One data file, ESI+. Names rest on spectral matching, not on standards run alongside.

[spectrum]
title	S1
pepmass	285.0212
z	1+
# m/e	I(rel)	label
68.050	3
92.050	14	C6H6N+ (piece *c1ccc(N)cc1)
108.045	31	C6H6NO+
110.060	3	C6H8NO+
130.017	3	C4H5ClN3+ (piece *Nc1ccc(Cl)nn1)
156.012	100	C6H6NO2S+ (piece *S(=O)(=O)c1ccc(N)cc1)
285.021	16	C10H10ClN4O2S+ precursor
Result: C10H9ClN4O2S, seen as [M+H]+. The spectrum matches Sulfachloropyridazine, Nc1ccc(S(=O)(=O)Nc2ccc(Cl)nn2)cc1 (MSI level 2). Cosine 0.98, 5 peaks. RT = 6.3 min

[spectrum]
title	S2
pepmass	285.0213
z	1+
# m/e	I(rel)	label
68.050	3
92.050	13	C6H6N+ (piece *c1ccc(N)cc1)
108.045	30	C6H6NO+
110.060	2	C6H8NO+
130.017	4	C4H5ClN3+ (piece *Nc1ccc(Cl)nn1)
156.012	100	C6H6NO2S+ (piece *S(=O)(=O)c1ccc(N)cc1)
285.021	18	C10H10ClN4O2S+ precursor
Result: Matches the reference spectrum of Sulfachloropyridazine. Formula C10H9ClN4O2S, ion [M+H]+, structure Nc1ccc(S(=O)(=O)Nc2ccc(Cl)nn2)cc1. (Benzenoids > Benzene and substituted derivatives). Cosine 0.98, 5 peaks. RT = 6.6 min

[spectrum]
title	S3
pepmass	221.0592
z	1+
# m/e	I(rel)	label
107.061	1
108.068	2
174.984	1
185.082	11	C10H9N4+
186.090	30	C10H10N4+•
221.059	100	C10H10ClN4+ precursor
Result: Likely formula C10H9ClN4 ([M+H]+, ion C10H10ClN4+). Estimated probability 0.97. RT = 6.5 min

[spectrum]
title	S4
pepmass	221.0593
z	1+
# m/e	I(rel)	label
107.061	1
108.068	2
169.063	1
170.071	1
185.082	12	C10H9N4+
186.090	31	C10H10N4+•
198.002	1
221.059	100	C10H10ClN4+ precursor
Result: Likely formula C10H9ClN4 ([M+H]+, ion C10H10ClN4+). Estimated probability 0.98. RT = 6.3 min.
Candidates for C10H9ClN4 [M+H]+, with the chance of each: 22% 4-N-(6-chloropyridazin-3-yl)benzene-1,4-diamine, Nc1ccc(Nc2ccc(Cl)nn2)cc1 | 4% 4-N-(5-chloropyrimidin-2-yl)benzene-1,4-diamine, Nc1ccc(Nc2ncc(Cl)cn2)cc1 | 3% Nc1ccc(Nc2nccc(Cl)n2)cc1 (in silico) | 71% none of these

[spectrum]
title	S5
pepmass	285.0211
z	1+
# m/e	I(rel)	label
68.050	3	C4H6N+
92.050	13	C6H6N+ (piece *c1ccc(N)cc1)
108.044	31	C6H6NO+
110.060	3	C6H8NO+
130.017	3	C4H5ClN3+ (piece *Nc1ccc(Cl)nn1)
156.011	100	C6H6NO2S+ (piece *S(=O)(=O)c1ccc(N)cc1)
285.021	18	C10H10ClN4O2S+ precursor
Result: Level 2: Sulfachloropyridazine | C10H9ClN4O2S | [M+H]+ | Nc1ccc(S(=O)(=O)Nc2ccc(Cl)nn2)cc1. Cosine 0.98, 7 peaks. RT = 6.5 min

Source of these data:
Mass spectrometer: Q Exactive
Study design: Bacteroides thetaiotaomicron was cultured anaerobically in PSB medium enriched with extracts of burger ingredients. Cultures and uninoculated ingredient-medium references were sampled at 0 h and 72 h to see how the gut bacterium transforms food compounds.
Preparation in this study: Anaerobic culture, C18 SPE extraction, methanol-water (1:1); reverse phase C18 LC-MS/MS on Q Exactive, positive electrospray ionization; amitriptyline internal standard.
Sample: method: C18 reverse phase, positive mode, Q Exactive; run type: pooled QC
Project: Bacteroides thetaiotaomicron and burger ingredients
